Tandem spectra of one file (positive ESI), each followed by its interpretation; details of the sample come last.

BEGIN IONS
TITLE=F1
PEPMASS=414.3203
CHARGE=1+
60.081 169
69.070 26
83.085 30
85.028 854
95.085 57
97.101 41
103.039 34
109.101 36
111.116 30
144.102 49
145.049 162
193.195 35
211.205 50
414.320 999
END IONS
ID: Fragments are those of a acylcarnitine. Mass fits CAR 16:1;O, C23H43NO5, as [M+H]+. Retention time: 254 s. Collision energy 27.5.
Assigned peaks: 60.081 = C3H10N+; 85.028 = C4H5O2+; 95.085 = C7H11+; 97.101 = C7H13+; 103.039 = C4H7O3+; 109.101 = C8H13+; 144.102 = C7H14NO2+; 145.049 = C6H9O4+; 193.195 = C14H25+; 211.205 = C14H27O+; 414.320 = C23H44NO5+ (precursor)

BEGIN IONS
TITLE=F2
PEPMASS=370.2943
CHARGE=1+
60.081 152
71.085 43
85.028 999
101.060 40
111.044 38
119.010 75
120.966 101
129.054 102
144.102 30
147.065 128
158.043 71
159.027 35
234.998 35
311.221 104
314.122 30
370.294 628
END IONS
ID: acylcarnitine; CAR 14:1; C21H39NO4; [M+H]+. Retention time: 254 s. Collision energy 27.5.
Assigned peaks: 60.081 = C3H10N+; 71.085 = C5H11+; 85.028 = C4H5O2+; 129.054 = C6H9O3+; 147.065 = C6H11O4+; 311.221 = C18H31O4+ (C3H9N lost); 370.294 = C21H40NO4+ (precursor)

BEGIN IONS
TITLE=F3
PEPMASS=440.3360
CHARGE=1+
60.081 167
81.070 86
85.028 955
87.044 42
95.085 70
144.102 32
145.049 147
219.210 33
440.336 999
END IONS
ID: CAR 18:2;O, C25H45NO5, [M+H]+; acylcarnitine by its class-specific fragments. Retention time: 257 s. Collision energy 27.5.
Assigned peaks: 60.081 = C3H10N+; 81.070 = C6H9+; 85.028 = C4H5O2+; 87.044 = C4H7O2+; 95.085 = C7H11+; 145.049 = C6H9O4+; 440.336 = C25H46NO5+ (precursor)

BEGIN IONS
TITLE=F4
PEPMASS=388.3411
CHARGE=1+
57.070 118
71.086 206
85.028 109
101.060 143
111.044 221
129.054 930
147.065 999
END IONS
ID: Ion formula C22H46NO4+; adduct and structure open. Class: Fatty Acyls. Estimated probability 1.00. Retention time: 260 s. Collision energy 27.5.
Assigned peaks: 57.070 = C4H9+; 71.086 = C5H11+; 85.028 = C4H5O2+; 101.060 = C5H9O2+; 111.044 = C6H7O2+; 129.054 = C6H9O3+; 147.065 = C6H11O4+

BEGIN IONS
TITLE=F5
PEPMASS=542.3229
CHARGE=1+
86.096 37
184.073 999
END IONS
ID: Ion formula C28H49NO7P+; adduct and structure open. Class: Glycerophospholipids. Estimated probability 0.99. Retention time: 261 s. Collision energy 27.5.

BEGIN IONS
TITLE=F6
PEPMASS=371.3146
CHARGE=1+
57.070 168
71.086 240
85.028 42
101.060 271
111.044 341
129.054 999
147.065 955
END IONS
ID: [M+H]+, C22H42O4, CCCCC(CC)COC(=O)CCCCC(=O)OCC(CC)CCCC, Di(2-ethylhexyl) adipate [level 2]. Class: Lipids and lipid-like molecules > Fatty Acyls. Retention time: 262 s. Collision energy 27.5.
Assigned peaks: 57.070 = C4H9+ (piece *CCCC); 71.086 = C5H11+; 101.060 = C5H9O2+; 111.044 = C6H7O2+; 129.054 = C6H9O3+; 147.065 = C6H11O4+

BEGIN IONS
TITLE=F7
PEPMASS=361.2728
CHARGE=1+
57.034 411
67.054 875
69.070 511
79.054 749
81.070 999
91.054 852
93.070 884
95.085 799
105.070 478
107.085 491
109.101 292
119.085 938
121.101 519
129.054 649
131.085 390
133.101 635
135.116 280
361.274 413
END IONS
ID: Ion formula C23H37O3+; adduct and structure open. Estimated probability 1.00. Retention time: 262 s. Collision energy 27.5.
Assigned peaks: 57.034 = C3H5O+; 67.054 = C5H7+; 69.070 = C5H9+; 79.054 = C6H7+; 81.070 = C6H9+; 91.054 = C7H7+; 93.070 = C7H9+; 95.085 = C7H11+; 105.070 = C8H9+; 107.085 = C8H11+; 109.101 = C8H13+; 119.085 = C9H11+; 121.101 = C9H13+; 129.054 = C6H9O3+; 131.085 = C10H11+; 133.101 = C10H13+; 135.116 = C10H15+; 361.274 = C23H37O3+ (precursor)

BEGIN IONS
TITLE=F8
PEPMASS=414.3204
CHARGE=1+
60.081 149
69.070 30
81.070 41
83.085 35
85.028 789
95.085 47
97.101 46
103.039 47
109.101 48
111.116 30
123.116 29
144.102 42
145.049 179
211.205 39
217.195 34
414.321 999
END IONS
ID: acylcarnitine; CAR 16:1;O; C23H43NO5; [M+H]+. Retention time: 265 s. Collision energy 27.5.
Assigned peaks: 60.081 = C3H10N+; 81.070 = C6H9+; 83.085 = C6H11+; 85.028 = C4H5O2+; 95.085 = C7H11+; 97.101 = C7H13+; 103.039 = C4H7O3+; 109.101 = C8H13+; 144.102 = C7H14NO2+; 145.049 = C6H9O4+; 211.205 = C14H27O+; 217.195 = C16H25+; 414.321 = C23H44NO5+ (precursor)

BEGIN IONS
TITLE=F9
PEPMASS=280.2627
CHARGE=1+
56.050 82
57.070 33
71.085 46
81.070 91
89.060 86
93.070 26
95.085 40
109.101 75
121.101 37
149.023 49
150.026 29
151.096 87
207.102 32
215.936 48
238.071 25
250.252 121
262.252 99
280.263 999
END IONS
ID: Ion formula C18H34NO+; adduct and structure open. Estimated probability 0.98. Retention time: 266 s. Collision energy 27.5.
Assigned peaks: 56.050 = C3H6N+; 57.070 = C4H9+; 71.085 = C5H11+; 81.070 = C6H9+; 93.070 = C7H9+; 95.085 = C7H11+; 109.101 = C8H13+; 121.101 = C9H13+; 250.252 = C17H32N+ (CH2O lost); 262.252 = C18H32N+ (H2O lost); 280.263 = C18H34NO+ (precursor)

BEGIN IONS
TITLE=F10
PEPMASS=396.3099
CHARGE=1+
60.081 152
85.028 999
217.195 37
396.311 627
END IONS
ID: Ion formula C23H42NO4+; adduct and structure open. Class: Fatty Acyls. Estimated probability 1.00. Retention time: 268 s. Collision energy 27.5.
Assigned peaks: 60.081 = C3H10N+; 85.028 = C4H5O2+; 396.311 = C23H42NO4+ (precursor)

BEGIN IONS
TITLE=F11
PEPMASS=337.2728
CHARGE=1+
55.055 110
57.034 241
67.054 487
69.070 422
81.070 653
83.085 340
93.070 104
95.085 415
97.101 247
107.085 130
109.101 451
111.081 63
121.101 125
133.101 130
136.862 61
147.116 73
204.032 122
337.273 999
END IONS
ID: Ion formula C21H37O3+; adduct and structure open. Estimated probability 1.00. Retention time: 270 s. Collision energy 27.5.
Assigned peaks: 55.055 = C4H7+; 57.034 = C3H5O+; 67.054 = C5H7+; 69.070 = C5H9+; 81.070 = C6H9+; 83.085 = C6H11+; 93.070 = C7H9+; 95.085 = C7H11+; 97.101 = C7H13+; 107.085 = C8H11+; 109.101 = C8H13+; 111.081 = C7H11O+; 121.101 = C9H13+; 133.101 = C10H13+; 147.116 = C11H15+; 337.273 = C21H37O3+ (precursor)

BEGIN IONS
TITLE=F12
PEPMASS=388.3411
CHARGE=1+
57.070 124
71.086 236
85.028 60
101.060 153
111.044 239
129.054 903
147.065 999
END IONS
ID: Ion formula C22H46NO4+; adduct and structure open. Class: Fatty Acyls. Estimated probability 1.00. Retention time: 271 s. Collision energy 27.5.
Assigned peaks: 57.070 = C4H9+; 71.086 = C5H11+; 85.028 = C4H5O2+; 101.060 = C5H9O2+; 111.044 = C6H7O2+; 129.054 = C6H9O3+; 147.065 = C6H11O4+

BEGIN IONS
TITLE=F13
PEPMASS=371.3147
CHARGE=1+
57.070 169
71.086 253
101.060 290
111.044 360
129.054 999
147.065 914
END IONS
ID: Di(2-ethylhexyl) adipate, C22H42O4, [M+H]+, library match (level 2). SMILES CCCCC(CC)COC(=O)CCCCC(=O)OCC(CC)CCCC. Compound class: Lipids and lipid-like molecules > Fatty Acyls. Retention time: 272 s. Collision energy 27.5.
Assigned peaks: 57.070 = C4H9+ (piece *CCCC); 71.086 = C5H11+; 101.060 = C5H9O2+; 111.044 = C6H7O2+; 129.054 = C6H9O3+; 147.065 = C6H11O4+

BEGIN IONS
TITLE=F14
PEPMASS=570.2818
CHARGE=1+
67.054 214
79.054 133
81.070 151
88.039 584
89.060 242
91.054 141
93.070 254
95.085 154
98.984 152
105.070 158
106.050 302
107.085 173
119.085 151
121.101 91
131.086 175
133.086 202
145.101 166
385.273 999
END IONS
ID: C28H44NO9P, [M+H]+: LPS 22:6 or an isomer (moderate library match). The chain is known only by its carbons and double bonds. Belongs to lysophosphatidylserine. Retention time: 275 s. Collision energy 27.5.
Assigned peaks: 91.054 = C7H7+; 93.070 = C7H9+; 95.085 = C7H11+; 98.984 = H4O4P+; 105.070 = C8H9+; 106.050 = C3H8NO3+; 107.085 = C8H11+; 119.085 = C9H11+; 121.101 = C9H13+; 131.086 = C10H11+; 145.101 = C11H13+; 385.273 = C25H37O3+

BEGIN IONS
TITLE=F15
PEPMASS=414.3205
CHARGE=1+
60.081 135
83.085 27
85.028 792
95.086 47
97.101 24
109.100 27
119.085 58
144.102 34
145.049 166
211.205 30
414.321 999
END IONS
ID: Fragments are those of a acylcarnitine. Mass fits CAR 16:1;O, C23H43NO5, as [M+H]+. Retention time: 275 s. Collision energy 27.5.
Assigned peaks: 60.081 = C3H10N+; 85.028 = C4H5O2+; 95.086 = C7H11+; 119.085 = C9H11+; 144.102 = C7H14NO2+; 145.049 = C6H9O4+; 414.321 = C23H44NO5+ (precursor)

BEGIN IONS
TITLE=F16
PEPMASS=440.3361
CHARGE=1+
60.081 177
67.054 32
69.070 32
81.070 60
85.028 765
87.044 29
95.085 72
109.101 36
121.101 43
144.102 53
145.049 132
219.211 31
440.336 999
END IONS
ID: Fragments are those of a acylcarnitine. Mass fits CAR 18:2;O, C25H45NO5, as [M+H]+. Retention time: 278 s. Collision energy 27.5.
Assigned peaks: 60.081 = C3H10N+; 67.054 = C5H7+; 69.070 = C5H9+; 81.070 = C6H9+; 85.028 = C4H5O2+; 95.085 = C7H11+; 109.101 = C8H13+; 121.101 = C9H13+; 144.102 = C7H14NO2+; 145.049 = C6H9O4+; 219.211 = C16H27+; 440.336 = C25H46NO5+ (precursor)

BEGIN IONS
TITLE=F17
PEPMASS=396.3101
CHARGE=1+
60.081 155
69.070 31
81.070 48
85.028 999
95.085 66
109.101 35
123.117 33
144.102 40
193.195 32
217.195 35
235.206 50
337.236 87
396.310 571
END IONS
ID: Lipid: CAR 16:2 (C23H41NO4, [M+H]+). Retention time: 278 s. Collision energy 27.5.
Assigned peaks: 60.081 = C3H10N+; 81.070 = C6H9+; 85.028 = C4H5O2+; 95.085 = C7H11+; 235.206 = C16H27O+; 337.236 = C20H33O4+ (C3H9N lost); 396.310 = C23H42NO4+ (precursor)

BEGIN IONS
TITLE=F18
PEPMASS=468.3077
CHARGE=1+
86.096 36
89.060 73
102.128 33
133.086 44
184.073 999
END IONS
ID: Ion formula C22H47NO7P+; adduct and structure open. Class: Glycerophospholipids. Estimated probability 1.00. Retention time: 279 s. Collision energy 27.5.
Assigned peaks: 89.060 = C4H9O2+; 133.086 = C6H13O3+

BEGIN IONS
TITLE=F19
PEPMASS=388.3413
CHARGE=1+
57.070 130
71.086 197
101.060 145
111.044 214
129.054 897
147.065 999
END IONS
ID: Ion formula C22H46NO4+; adduct and structure open. Class: Fatty Acyls. Estimated probability 1.00. Retention time: 281 s. Collision energy 27.5.
Assigned peaks: 57.070 = C4H9+; 71.086 = C5H11+; 101.060 = C5H9O2+; 111.044 = C6H7O2+; 129.054 = C6H9O3+; 147.065 = C6H11O4+

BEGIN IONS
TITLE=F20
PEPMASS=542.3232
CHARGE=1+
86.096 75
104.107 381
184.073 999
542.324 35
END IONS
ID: [M+H]+ of LPC 20:5, C28H48NO7P (rule-based lipid annotation). Retention time: 281 s. Collision energy 27.5.
Assigned peaks: 86.096 = C5H12N+; 104.107 = C5H14NO+; 542.324 = C28H49NO7P+ (precursor)

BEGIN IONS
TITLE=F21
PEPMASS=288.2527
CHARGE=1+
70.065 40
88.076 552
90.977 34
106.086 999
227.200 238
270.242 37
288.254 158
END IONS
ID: C16H33NO3, seen as [M+H]+. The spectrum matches Lauryl diethanolamide, CCCCCCCCCCCC(=O)N(CCO)CCO (MSI level 2). Branching and double-bond position are not determined by this spectrum. Class: Lipids and lipid-like molecules > Fatty Acyls. Retention time: 282 s. Collision energy 27.5.
Assigned peaks: 70.065 = C4H8N+; 88.076 = C4H10NO+; 106.086 = C4H12NO2+; 227.200 = C14H27O2+ (C2H7NO lost); 270.242 = C16H32NO2+ (H2O lost); 288.254 = C16H34NO3+ (precursor)

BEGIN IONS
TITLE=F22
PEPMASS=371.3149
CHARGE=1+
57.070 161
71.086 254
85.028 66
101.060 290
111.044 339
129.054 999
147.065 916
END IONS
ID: C22H42O4, seen as [M+H]+. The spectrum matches Di(2-ethylhexyl) adipate, C(C)C(CCCC)COC(=O)CCCCC(=O)OCC(CC)CCCC (MSI level 2). Class: Lipids and lipid-like molecules / Fatty Acyls. Retention time: 283 s. Collision energy 27.5.
Assigned peaks: 57.070 = C4H9+ (piece *CCCC); 71.086 = C5H11+; 101.060 = C5H9O2+; 111.044 = C6H7O2+; 129.054 = C6H9O3+; 147.065 = C6H11O4+

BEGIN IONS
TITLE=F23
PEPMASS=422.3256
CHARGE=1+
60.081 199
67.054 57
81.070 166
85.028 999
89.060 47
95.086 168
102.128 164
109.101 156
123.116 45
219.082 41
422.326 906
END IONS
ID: Ion formula C25H44NO4+; adduct and structure open. Class: Fatty Acyls. Estimated probability 1.00. Retention time: 283 s. Collision energy 27.5.
Assigned peaks: 60.081 = C3H10N+; 67.054 = C5H7+; 81.070 = C6H9+; 85.028 = C4H5O2+; 95.086 = C7H11+; 102.128 = C6H16N+; 109.101 = C8H13+; 123.116 = C9H15+; 422.326 = C25H44NO4+ (precursor)

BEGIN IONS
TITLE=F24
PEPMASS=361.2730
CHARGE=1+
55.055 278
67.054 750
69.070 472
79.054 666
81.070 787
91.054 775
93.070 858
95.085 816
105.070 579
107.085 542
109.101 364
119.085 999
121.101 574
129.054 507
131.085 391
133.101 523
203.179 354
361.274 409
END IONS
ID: Ion formula C23H37O3+; adduct and structure open. Estimated probability 1.00. Retention time: 283 s. Collision energy 27.5.
Assigned peaks: 55.055 = C4H7+; 67.054 = C5H7+; 69.070 = C5H9+; 79.054 = C6H7+; 81.070 = C6H9+; 91.054 = C7H7+; 93.070 = C7H9+; 95.085 = C7H11+; 105.070 = C8H9+; 107.085 = C8H11+; 109.101 = C8H13+; 119.085 = C9H11+; 121.101 = C9H13+; 129.054 = C6H9O3+; 131.085 = C10H11+; 133.101 = C10H13+; 203.179 = C15H23+; 361.274 = C23H37O3+ (precursor)

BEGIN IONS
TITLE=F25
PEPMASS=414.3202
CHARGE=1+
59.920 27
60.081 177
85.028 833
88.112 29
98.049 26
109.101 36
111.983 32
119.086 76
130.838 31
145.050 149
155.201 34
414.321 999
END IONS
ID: [M+H]+ of CAR 16:1;O, C23H43NO5 (rule-based lipid annotation). Retention time: 286 s. Collision energy 27.5.
Assigned peaks: 60.081 = C3H10N+; 85.028 = C4H5O2+; 109.101 = C8H13+; 119.086 = C9H11+; 145.050 = C6H9O4+; 414.321 = C23H44NO5+ (precursor)

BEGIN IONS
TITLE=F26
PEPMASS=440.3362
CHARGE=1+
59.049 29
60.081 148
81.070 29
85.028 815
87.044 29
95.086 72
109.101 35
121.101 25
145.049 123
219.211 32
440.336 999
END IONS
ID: Lipid: CAR 18:2;O (C25H45NO5, [M+H]+). Only the carbons, unsaturation and extra oxygens of the chain are known. Retention time: 288 s. Collision energy 27.5.
Assigned peaks: 60.081 = C3H10N+; 85.028 = C4H5O2+; 95.086 = C7H11+; 109.101 = C8H13+; 145.049 = C6H9O4+; 440.336 = C25H46NO5+ (precursor)

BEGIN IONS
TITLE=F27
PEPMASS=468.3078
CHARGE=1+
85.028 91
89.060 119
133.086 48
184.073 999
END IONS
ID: Level 3: LPC 14:0 | C22H46NO7P | [M+H]+. Retention time: 290 s. Collision energy 27.5.
Assigned peaks: 85.028 = C4H5O2+; 89.060 = C4H9O2+; 133.086 = C6H13O3+

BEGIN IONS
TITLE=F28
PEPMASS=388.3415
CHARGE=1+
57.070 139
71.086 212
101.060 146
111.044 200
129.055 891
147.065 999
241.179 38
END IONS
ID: Ion formula C22H46NO4+; adduct and structure open. Class: Fatty Acyls. Estimated probability 1.00. Retention time: 292 s. Collision energy 27.5.
Assigned peaks: 57.070 = C4H9+; 71.086 = C5H11+; 101.060 = C5H9O2+; 111.044 = C6H7O2+; 129.055 = C6H9O3+; 147.065 = C6H11O4+

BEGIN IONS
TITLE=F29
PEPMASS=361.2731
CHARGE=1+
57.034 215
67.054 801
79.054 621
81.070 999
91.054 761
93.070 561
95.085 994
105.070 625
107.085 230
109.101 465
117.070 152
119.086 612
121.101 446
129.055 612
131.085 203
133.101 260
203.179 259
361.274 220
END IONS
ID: Ion formula C23H37O3+; adduct and structure open. Estimated probability 1.00. Retention time: 293 s. Collision energy 27.5.
Assigned peaks: 57.034 = C3H5O+; 67.054 = C5H7+; 79.054 = C6H7+; 81.070 = C6H9+; 91.054 = C7H7+; 93.070 = C7H9+; 95.085 = C7H11+; 105.070 = C8H9+; 107.085 = C8H11+; 109.101 = C8H13+; 117.070 = C9H9+; 119.086 = C9H11+; 121.101 = C9H13+; 129.055 = C6H9O3+; 131.085 = C10H11+; 133.101 = C10H13+; 203.179 = C15H23+; 361.274 = C23H37O3+ (precursor)

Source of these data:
Mass spectrometer: Thermo Q Exactive Orbitrap
Method: positive mode
Run type: pooled QC
Run details: treatment: Control Diet; chromatography: Reversed phase; Imtakt Cadenza CD-C18 (150 x 2.1mm, 3um); material: Heart; sample source: Heart
Dataset: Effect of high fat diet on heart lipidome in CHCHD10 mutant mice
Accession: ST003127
